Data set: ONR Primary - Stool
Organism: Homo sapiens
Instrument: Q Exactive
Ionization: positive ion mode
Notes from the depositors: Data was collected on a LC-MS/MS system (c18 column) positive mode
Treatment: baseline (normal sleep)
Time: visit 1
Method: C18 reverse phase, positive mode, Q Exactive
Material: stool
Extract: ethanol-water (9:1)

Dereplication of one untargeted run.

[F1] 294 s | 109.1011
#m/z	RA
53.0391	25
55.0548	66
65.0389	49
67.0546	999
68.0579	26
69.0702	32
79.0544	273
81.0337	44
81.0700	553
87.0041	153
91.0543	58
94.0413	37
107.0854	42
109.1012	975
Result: Ion formula C8H13+; adduct and structure open.
Fragment ions: 55.0548 C4H7+ (loss of C4H6) | 65.0389 C5H5+ (loss of C3H8) | 67.0546 C5H7+ (loss of C3H6) | 79.0544 C6H7+ (loss of C2H6) | 81.0700 C6H9+ (loss of C2H4) | 109.1012 precursor

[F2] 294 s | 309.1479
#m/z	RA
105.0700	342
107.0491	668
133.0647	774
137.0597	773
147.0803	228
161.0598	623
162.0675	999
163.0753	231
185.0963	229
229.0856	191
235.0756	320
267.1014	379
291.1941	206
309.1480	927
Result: Ion formula C20H21O3+; adduct and structure open.
Fragment ions: 105.0700 C8H9+ | 107.0491 C7H7O+ | 133.0647 C9H9O+ | 137.0597 C8H9O2+ | 147.0803 C10H11O+ | 161.0598 C10H9O2+ | 162.0675 C10H10O2+• | 163.0753 C10H11O2+ | 185.0963 C13H13O+ | 229.0856 C14H13O3+ (loss of C6H8) | 235.0756 C16H11O2+ (loss of C4H10O) | 267.1014 C17H15O3+ (loss of C3H6) | 309.1480 precursor

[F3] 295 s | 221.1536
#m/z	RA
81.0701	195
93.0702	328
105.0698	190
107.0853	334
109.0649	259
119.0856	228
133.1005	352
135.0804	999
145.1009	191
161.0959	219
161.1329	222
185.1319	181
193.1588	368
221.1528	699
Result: Ion formula C14H21O2+; adduct and structure open.
Fragment ions: 81.0701 C6H9+ | 93.0702 C7H9+ | 105.0698 C8H9+ | 107.0853 C8H11+ | 109.0649 C7H9O+ | 119.0856 C9H11+ | 133.1005 C10H13+ (loss of C4H8O2) | 135.0804 C9H11O+ (loss of C5H10O) | 145.1009 C11H13+ (loss of C3H8O2) | 161.0959 C11H13O+ (loss of C3H8O) | 161.1329 C12H17+ (loss of C2H4O2) | 185.1319 C14H17+ (loss of 2 H2O) | 193.1588 C13H21O+ (loss of CO) | 221.1528 precursor

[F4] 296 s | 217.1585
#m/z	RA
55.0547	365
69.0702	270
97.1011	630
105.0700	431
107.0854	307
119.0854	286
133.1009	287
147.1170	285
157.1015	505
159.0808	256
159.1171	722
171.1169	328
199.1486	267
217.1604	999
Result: No confident match or formula.

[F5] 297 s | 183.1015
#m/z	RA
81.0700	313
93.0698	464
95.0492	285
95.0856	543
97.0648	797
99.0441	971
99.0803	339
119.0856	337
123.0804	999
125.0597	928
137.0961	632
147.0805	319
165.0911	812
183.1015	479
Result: Ion formula C10H15O3+; adduct and structure open.
Fragment ions: 81.0700 C6H9+ | 93.0698 C7H9+ (loss of C3H6O3) | 95.0492 C6H7O+ (loss of C4H8O2) | 95.0856 C7H11+ (loss of C3H4O3) | 97.0648 C6H9O+ (loss of C4H6O2) | 99.0441 C5H7O2+ (loss of C5H8O) | 99.0803 C6H11O+ (loss of C4H4O2) | 119.0856 C9H11+ (loss of CH2O2 + H2O) | 123.0804 C8H11O+ (loss of C2H4O2) | 125.0597 C7H9O2+ (loss of C3H6O) | 137.0961 C9H13O+ (loss of CH2O2) | 147.0805 C10H11O+ (loss of 2 H2O) | 165.0911 C10H13O2+ (loss of H2O) | 183.1015 precursor

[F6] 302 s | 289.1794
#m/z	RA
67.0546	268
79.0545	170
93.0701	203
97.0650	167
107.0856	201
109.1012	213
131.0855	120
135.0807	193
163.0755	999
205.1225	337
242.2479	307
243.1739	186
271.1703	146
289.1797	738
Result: Ion formula C18H25O3+; adduct and structure open.
Fragment ions: 67.0546 C5H7+ | 79.0545 C6H7+ | 93.0701 C7H9+ | 97.0650 C6H9O+ | 107.0856 C8H11+ | 109.1012 C8H13+ | 131.0855 C10H11+ | 135.0807 C9H11O+ | 163.0755 C10H11O2+ | 205.1225 C13H17O2+ (loss of C5H8O) | 243.1739 C17H23O+ (loss of CH2O2) | 289.1797 precursor

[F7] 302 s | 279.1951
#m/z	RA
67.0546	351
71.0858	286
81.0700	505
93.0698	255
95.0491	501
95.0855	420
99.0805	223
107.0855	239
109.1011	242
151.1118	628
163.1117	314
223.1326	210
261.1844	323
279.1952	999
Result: Ion formula C17H27O3+; adduct and structure open.
Fragment ions: 67.0546 C5H7+ | 71.0858 C5H11+ | 81.0700 C6H9+ | 93.0698 C7H9+ | 95.0491 C6H7O+ | 95.0855 C7H11+ | 99.0805 C6H11O+ | 107.0855 C8H11+ | 109.1011 C8H13+ | 151.1118 C10H15O+ | 163.1117 C11H15O+ | 223.1326 C13H19O3+ (loss of C4H8) | 261.1844 C17H25O2+ (loss of H2O) | 279.1952 precursor

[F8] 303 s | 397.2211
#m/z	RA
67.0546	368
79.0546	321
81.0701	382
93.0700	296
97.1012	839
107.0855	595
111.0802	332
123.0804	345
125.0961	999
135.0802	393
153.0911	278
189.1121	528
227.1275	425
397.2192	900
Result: Unassigned.

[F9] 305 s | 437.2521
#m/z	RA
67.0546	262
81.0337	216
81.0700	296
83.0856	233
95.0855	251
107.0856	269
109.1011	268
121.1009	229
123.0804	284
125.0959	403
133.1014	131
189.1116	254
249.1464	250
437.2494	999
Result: Unassigned.

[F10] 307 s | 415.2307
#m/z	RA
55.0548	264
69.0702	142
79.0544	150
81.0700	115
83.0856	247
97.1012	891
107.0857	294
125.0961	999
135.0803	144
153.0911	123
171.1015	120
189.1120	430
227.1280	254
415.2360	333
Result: Ion formula C21H35O8+; adduct and structure open.
Fragment ions: 55.0548 C4H7+ | 69.0702 C5H9+ | 79.0544 C6H7+ | 81.0700 C6H9+ | 83.0856 C6H11+ | 97.1012 C7H13+ | 107.0857 C8H11+ | 125.0961 C8H13O+ | 135.0803 C9H11O+ | 153.0911 C9H13O2+ | 171.1015 C9H15O3+ | 189.1120 C9H17O4+ | 227.1280 C12H19O4+ | 415.2360 precursor

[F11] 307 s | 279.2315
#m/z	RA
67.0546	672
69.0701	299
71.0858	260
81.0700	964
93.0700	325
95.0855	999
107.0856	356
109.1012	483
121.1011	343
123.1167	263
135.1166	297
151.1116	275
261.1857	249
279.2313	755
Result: Ion formula C18H31O2+; adduct and structure open. Likely class: Fatty Acyls.
Fragment ions: 67.0546 C5H7+ | 69.0701 C5H9+ | 71.0858 C5H11+ | 81.0700 C6H9+ | 93.0700 C7H9+ | 95.0855 C7H11+ | 107.0856 C8H11+ | 109.1012 C8H13+ | 121.1011 C9H13+ | 123.1167 C9H15+ | 135.1166 C10H15+ | 151.1116 C10H15O+ | 279.2313 precursor

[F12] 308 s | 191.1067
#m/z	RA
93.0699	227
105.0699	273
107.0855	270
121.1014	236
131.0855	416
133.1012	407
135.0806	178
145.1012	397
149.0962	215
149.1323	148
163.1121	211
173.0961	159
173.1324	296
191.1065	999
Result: Ion formula C12H15O2+; adduct and structure open.
Fragment ions: 93.0699 C7H9+ (loss of C5H6O2) | 105.0699 C8H9+ (loss of C4H6O2) | 107.0855 C8H11+ (loss of C4H4O2) | 121.1014 C9H13+ (loss of C3H2O2) | 131.0855 C10H11+ (loss of C2H4O2) | 133.1012 C10H13+ (loss of C2H2O2) | 135.0806 C9H11O+ (loss of C3H4O) | 145.1012 C11H13+ (loss of CH2O2) | 149.0962 C10H13O+ (loss of C2H2O) | 163.1121 C11H15O+ (loss of CO) | 173.0961 C12H13O+ (loss of H2O) | 191.1065 precursor

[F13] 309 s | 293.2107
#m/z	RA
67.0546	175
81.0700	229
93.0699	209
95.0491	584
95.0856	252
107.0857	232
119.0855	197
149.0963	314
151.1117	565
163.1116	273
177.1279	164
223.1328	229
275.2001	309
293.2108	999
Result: Ion formula C18H29O3+; adduct and structure open.
Fragment ions: 67.0546 C5H7+ | 81.0700 C6H9+ | 93.0699 C7H9+ | 95.0491 C6H7O+ | 95.0856 C7H11+ | 107.0857 C8H11+ | 119.0855 C9H11+ | 149.0963 C10H13O+ | 151.1117 C10H15O+ | 163.1116 C11H15O+ | 177.1279 C12H17O+ | 223.1328 C13H19O3+ (loss of C5H10) | 275.2001 C18H27O2+ (loss of H2O) | 293.2108 precursor

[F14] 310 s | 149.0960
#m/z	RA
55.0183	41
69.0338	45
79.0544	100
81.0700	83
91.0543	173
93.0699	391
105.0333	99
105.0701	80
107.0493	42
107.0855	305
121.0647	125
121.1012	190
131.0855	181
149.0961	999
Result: Ion formula C10H13O+; adduct and structure open.
Fragment ions: 55.0183 C3H3O+ (loss of C7H10) | 69.0338 C4H5O+ (loss of C6H8) | 79.0544 C6H7+ (loss of C4H6O) | 81.0700 C6H9+ (loss of C4H4O) | 91.0543 C7H7+ (loss of C3H6O) | 93.0699 C7H9+ (loss of C3H4O) | 105.0333 C7H5O+ (loss of C3H8) | 105.0701 C8H9+ (loss of C2H4O) | 107.0493 C7H7O+ (loss of C3H6) | 107.0855 C8H11+ (loss of C2H2O) | 121.0647 C8H9O+ (loss of C2H4) | 121.1012 C9H13+ (loss of CO) | 131.0855 C10H11+ (loss of H2O) | 149.0961 precursor

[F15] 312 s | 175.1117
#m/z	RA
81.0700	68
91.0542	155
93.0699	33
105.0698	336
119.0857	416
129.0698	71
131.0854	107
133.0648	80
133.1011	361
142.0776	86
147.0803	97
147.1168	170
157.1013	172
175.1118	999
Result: Ion formula C12H15O+; adduct and structure open.
Fragment ions: 81.0700 C6H9+ (loss of C6H6O) | 91.0542 C7H7+ (loss of C5H8O) | 93.0699 C7H9+ (loss of C5H6O) | 105.0698 C8H9+ (loss of C4H6O) | 119.0857 C9H11+ (loss of C3H4O) | 129.0698 C10H9+ (loss of C2H6O) | 131.0854 C10H11+ (loss of C2H4O) | 133.0648 C9H9O+ (loss of C3H6) | 133.1011 C10H13+ (loss of C2H2O) | 142.0776 C11H10+• | 147.0803 C10H11O+ (loss of C2H4) | 147.1168 C11H15+ (loss of CO) | 157.1013 C12H13+ (loss of H2O) | 175.1118 precursor

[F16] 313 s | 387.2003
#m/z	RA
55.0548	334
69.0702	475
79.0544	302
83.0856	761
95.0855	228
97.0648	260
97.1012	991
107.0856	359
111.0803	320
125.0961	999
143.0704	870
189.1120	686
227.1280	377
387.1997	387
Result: Ion formula C19H31O8+; adduct and structure open.
Fragment ions: 55.0548 C4H7+ | 69.0702 C5H9+ | 79.0544 C6H7+ | 83.0856 C6H11+ | 95.0855 C7H11+ | 97.0648 C6H9O+ | 97.1012 C7H13+ | 107.0856 C8H11+ | 111.0803 C7H11O+ | 125.0961 C8H13O+ | 143.0704 C7H11O3+ | 189.1120 C9H17O4+ | 227.1280 C12H19O4+ | 387.1997 precursor

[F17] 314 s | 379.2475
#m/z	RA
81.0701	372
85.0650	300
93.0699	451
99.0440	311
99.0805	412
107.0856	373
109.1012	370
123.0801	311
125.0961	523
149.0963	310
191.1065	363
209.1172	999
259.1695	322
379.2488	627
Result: Ion formula C22H35O5+; adduct and structure open.
Fragment ions: 81.0701 C6H9+ | 85.0650 C5H9O+ | 93.0699 C7H9+ | 99.0440 C5H7O2+ | 99.0805 C6H11O+ | 107.0856 C8H11+ | 109.1012 C8H13+ | 123.0801 C8H11O+ | 125.0961 C8H13O+ | 149.0963 C10H13O+ | 191.1065 C12H15O2+ | 209.1172 C12H17O3+ | 259.1695 C17H23O2+ | 379.2488 precursor

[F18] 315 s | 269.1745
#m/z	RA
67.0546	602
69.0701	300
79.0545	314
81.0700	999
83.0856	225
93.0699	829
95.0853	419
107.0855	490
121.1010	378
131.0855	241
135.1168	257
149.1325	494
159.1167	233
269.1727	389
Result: Ion formula C15H25O4+; adduct and structure open.
Fragment ions: 67.0546 C5H7+ | 69.0701 C5H9+ | 79.0545 C6H7+ | 81.0700 C6H9+ | 83.0856 C6H11+ | 93.0699 C7H9+ | 95.0853 C7H11+ | 107.0855 C8H11+ | 121.1010 C9H13+ | 131.0855 C10H11+ | 135.1168 C10H15+ | 149.1325 C11H17+ | 159.1167 C12H15+ | 269.1727 precursor

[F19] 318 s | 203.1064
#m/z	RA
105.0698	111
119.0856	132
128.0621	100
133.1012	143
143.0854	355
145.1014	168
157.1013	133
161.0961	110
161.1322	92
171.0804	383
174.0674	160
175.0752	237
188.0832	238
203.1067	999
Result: Ion formula C13H15O2+; adduct and structure open.
Fragment ions: 105.0698 C8H9+ (loss of C5H6O2) | 119.0856 C9H11+ (loss of C4H4O2) | 128.0621 C10H8+• | 133.1012 C10H13+ (loss of C3H2O2) | 143.0854 C11H11+ (loss of C2H4O2) | 145.1014 C11H13+ (loss of C2H2O2) | 157.1013 C12H13+ (loss of CH2O2) | 161.0961 C11H13O+ (loss of C2H2O) | 171.0804 C12H11O+ (loss of CH4O) | 174.0674 C11H10O2+• | 175.0752 C11H11O2+ (loss of C2H4) | 188.0832 C12H12O2+• | 203.1067 precursor

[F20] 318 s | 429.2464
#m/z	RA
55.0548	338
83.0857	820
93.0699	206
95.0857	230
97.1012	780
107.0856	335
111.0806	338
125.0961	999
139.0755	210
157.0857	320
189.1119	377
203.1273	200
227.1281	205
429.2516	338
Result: Tentative composition C22H37O8+.
Fragment ions: 55.0548 C4H7+ | 83.0857 C6H11+ | 93.0699 C7H9+ | 95.0857 C7H11+ | 97.1012 C7H13+ | 107.0856 C8H11+ | 111.0806 C7H11O+ | 125.0961 C8H13O+ | 139.0755 C8H11O2+ | 157.0857 C8H13O3+ | 189.1119 C9H17O4+ | 203.1273 C10H19O4+ | 227.1281 C12H19O4+ | 429.2516 precursor

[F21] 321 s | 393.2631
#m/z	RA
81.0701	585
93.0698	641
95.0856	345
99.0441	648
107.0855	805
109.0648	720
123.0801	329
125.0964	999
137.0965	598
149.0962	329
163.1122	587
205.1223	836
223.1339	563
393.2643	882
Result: Ion formula C23H37O5+; adduct and structure open.
Fragment ions: 81.0701 C6H9+ | 93.0698 C7H9+ | 95.0856 C7H11+ | 99.0441 C5H7O2+ | 107.0855 C8H11+ | 109.0648 C7H9O+ | 123.0801 C8H11O+ | 125.0964 C8H13O+ | 137.0965 C9H13O+ | 149.0962 C10H13O+ | 163.1122 C11H15O+ | 205.1223 C13H17O2+ | 223.1339 C13H19O3+ | 393.2643 precursor

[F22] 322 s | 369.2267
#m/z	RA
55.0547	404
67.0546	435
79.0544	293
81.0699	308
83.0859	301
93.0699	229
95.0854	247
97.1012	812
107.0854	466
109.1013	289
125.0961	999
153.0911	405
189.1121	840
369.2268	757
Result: Ion formula C20H33O6+; adduct and structure open.
Fragment ions: 55.0547 C4H7+ | 67.0546 C5H7+ | 79.0544 C6H7+ | 81.0699 C6H9+ | 83.0859 C6H11+ | 93.0699 C7H9+ | 95.0854 C7H11+ | 97.1012 C7H13+ | 107.0854 C8H11+ | 109.1013 C8H13+ | 125.0961 C8H13O+ | 153.0911 C9H13O2+ | 189.1121 C9H17O4+ | 369.2268 precursor

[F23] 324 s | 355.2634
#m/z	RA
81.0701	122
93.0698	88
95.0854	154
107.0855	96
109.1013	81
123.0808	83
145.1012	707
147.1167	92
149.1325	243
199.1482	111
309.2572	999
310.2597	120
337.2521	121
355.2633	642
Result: Ion formula C24H35O2+; adduct and structure open. Likely class: Steroids and steroid derivatives.
Fragment ions: 81.0701 C6H9+ | 93.0698 C7H9+ | 95.0854 C7H11+ | 107.0855 C8H11+ | 109.1013 C8H13+ | 123.0808 C8H11O+ | 145.1012 C11H13+ | 147.1167 C11H15+ | 149.1325 C11H17+ | 199.1482 C15H19+ | 309.2572 C23H33+ (loss of CH2O2) | 337.2521 C24H33O+ (loss of H2O) | 355.2633 precursor

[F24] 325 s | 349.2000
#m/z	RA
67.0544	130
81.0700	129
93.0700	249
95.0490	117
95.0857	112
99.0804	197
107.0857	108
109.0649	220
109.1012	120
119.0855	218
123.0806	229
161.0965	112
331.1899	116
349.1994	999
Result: Ion formula C20H29O5+; adduct and structure open.
Fragment ions: 67.0544 C5H7+ | 81.0700 C6H9+ | 93.0700 C7H9+ | 95.0490 C6H7O+ | 95.0857 C7H11+ | 99.0804 C6H11O+ | 107.0857 C8H11+ | 109.0649 C7H9O+ | 109.1012 C8H13+ | 119.0855 C9H11+ | 123.0806 C8H11O+ | 161.0965 C11H13O+ | 331.1899 C20H27O4+ (loss of H2O) | 349.1994 precursor

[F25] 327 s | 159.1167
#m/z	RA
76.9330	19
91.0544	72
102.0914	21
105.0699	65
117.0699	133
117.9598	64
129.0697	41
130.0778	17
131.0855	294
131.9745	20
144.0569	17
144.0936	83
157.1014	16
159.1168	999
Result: Ion formula C12H15+; adduct and structure open. Possibly formed in the source.
Fragment ions: 91.0544 C7H7+ (loss of C5H8) | 105.0699 C8H9+ (loss of C4H6) | 117.0699 C9H9+ (loss of C3H6) | 129.0697 C10H9+ (loss of C2H6) | 131.0855 C10H11+ (loss of C2H4) | 144.0936 C11H12+• | 159.1168 precursor

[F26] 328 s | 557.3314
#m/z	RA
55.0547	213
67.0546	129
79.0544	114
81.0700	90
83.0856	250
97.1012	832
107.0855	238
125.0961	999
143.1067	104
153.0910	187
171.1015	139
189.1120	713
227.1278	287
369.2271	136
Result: Ion formula C29H49O10+; adduct and structure open.
Fragment ions: 55.0547 C4H7+ | 67.0546 C5H7+ | 79.0544 C6H7+ | 81.0700 C6H9+ | 83.0856 C6H11+ | 97.1012 C7H13+ | 107.0855 C8H11+ | 125.0961 C8H13O+ | 143.1067 C8H15O2+ | 153.0910 C9H13O2+ | 171.1015 C9H15O3+ | 189.1120 C9H17O4+ | 227.1278 C12H19O4+ | 369.2271 C20H33O6+

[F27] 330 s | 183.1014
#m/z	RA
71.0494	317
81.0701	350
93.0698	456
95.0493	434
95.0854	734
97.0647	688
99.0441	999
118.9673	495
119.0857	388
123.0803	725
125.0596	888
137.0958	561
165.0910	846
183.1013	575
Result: Ion formula C10H15O3+; adduct and structure open.
Fragment ions: 71.0494 C4H7O+ | 81.0701 C6H9+ | 93.0698 C7H9+ (loss of C3H6O3) | 95.0493 C6H7O+ (loss of C4H8O2) | 95.0854 C7H11+ (loss of C3H4O3) | 97.0647 C6H9O+ (loss of C4H6O2) | 99.0441 C5H7O2+ (loss of C5H8O) | 119.0857 C9H11+ (loss of CH2O2 + H2O) | 123.0803 C8H11O+ (loss of C2H4O2) | 125.0596 C7H9O2+ (loss of C3H6O) | 137.0958 C9H13O+ (loss of CH2O2) | 165.0910 C10H13O2+ (loss of H2O) | 183.1013 precursor

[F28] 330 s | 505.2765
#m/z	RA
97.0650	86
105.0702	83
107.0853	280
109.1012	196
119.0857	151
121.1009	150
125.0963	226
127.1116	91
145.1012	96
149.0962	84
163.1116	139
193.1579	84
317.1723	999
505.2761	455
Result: C26H42NaO8+; most likely C26H42O8 as [M+Na]+. No structure assigned.
Fragment ions: 97.0650 C6H9O+ | 105.0702 C8H9+ | 107.0853 C8H11+ | 109.1012 C8H13+ | 119.0857 C9H11+ | 121.1009 C9H13+ | 125.0963 C8H13O+ | 127.1116 C8H15O+ | 145.1012 C11H13+ | 149.0962 C10H13O+ | 163.1116 C11H15O+ | 193.1579 C13H21O+ | 317.1723 C17H26NaO4+ | 505.2761 precursor

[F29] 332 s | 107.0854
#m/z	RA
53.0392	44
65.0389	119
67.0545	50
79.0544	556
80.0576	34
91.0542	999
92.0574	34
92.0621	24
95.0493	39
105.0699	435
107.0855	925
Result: Ion formula C8H11+; adduct and structure open.
Fragment ions: 53.0392 C4H5+ (loss of C4H6) | 65.0389 C5H5+ (loss of C3H6) | 67.0545 C5H7+ (loss of C3H4) | 79.0544 C6H7+ (loss of C2H4) | 91.0542 C7H7+ (loss of CH4) | 107.0855 precursor

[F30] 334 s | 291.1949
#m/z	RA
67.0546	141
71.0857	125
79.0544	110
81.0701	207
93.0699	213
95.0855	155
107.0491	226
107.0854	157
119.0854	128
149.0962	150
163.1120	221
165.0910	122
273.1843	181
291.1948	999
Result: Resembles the [M+H-H2O]+ spectrum of FA 18:4;O (m/z 275.2006); the precursor differs by +O. Ion formula C18H27O3+. Most simply an extra oxygen (hydroxylated or oxidized form), position undetermined. The link is tentative.
Fragment ions: 67.0546 C5H7+ | 79.0544 C6H7+ | 81.0701 C6H9+ | 93.0699 C7H9+ | 95.0855 C7H11+ | 107.0491 C7H7O+ | 107.0854 C8H11+ | 119.0854 C9H11+ | 149.0962 C10H13O+ | 163.1120 C11H15O+ | 165.0910 C10H13O2+ | 273.1843 C18H25O2+ (loss of H2O) | 291.1948 precursor

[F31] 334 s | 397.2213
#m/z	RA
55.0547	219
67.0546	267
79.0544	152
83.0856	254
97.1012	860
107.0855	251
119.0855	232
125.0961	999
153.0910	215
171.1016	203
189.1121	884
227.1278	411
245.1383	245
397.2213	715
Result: Ion formula C21H33O7+; adduct and structure open. Another ion of the same compound would help confirm this.
Fragment ions: 55.0547 C4H7+ | 67.0546 C5H7+ | 79.0544 C6H7+ | 83.0856 C6H11+ | 97.1012 C7H13+ | 107.0855 C8H11+ | 119.0855 C9H11+ | 125.0961 C8H13O+ | 153.0910 C9H13O2+ | 171.1016 C9H15O3+ | 189.1121 C9H17O4+ | 227.1278 C12H19O4+ | 245.1383 C12H21O5+ | 397.2213 precursor

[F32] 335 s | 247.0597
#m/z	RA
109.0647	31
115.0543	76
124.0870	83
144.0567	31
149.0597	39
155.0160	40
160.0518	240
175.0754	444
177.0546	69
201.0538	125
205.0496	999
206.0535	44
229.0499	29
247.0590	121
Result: Ion formula C13H11O5+; adduct and structure open.
Fragment ions: 115.0543 C9H7+ | 160.0518 C10H8O2+• | 175.0754 C11H11O2+ (loss of C2O3) | 177.0546 C10H9O3+ (loss of C3H2O2) | 201.0538 C12H9O3+ (loss of CH2O2) | 205.0496 C11H9O4+ (loss of C2H2O) | 247.0590 precursor

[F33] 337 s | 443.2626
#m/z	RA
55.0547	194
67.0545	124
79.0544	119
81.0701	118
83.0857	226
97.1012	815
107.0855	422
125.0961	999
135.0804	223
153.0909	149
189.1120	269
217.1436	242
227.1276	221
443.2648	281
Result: Tentative composition C23H39O8+.
Fragment ions: 55.0547 C4H7+ | 67.0545 C5H7+ | 79.0544 C6H7+ | 81.0701 C6H9+ | 83.0857 C6H11+ | 97.1012 C7H13+ | 107.0855 C8H11+ | 125.0961 C8H13O+ | 135.0804 C9H11O+ | 153.0909 C9H13O2+ | 189.1120 C9H17O4+ | 217.1436 C11H21O4+ | 227.1276 C12H19O4+ | 443.2648 precursor
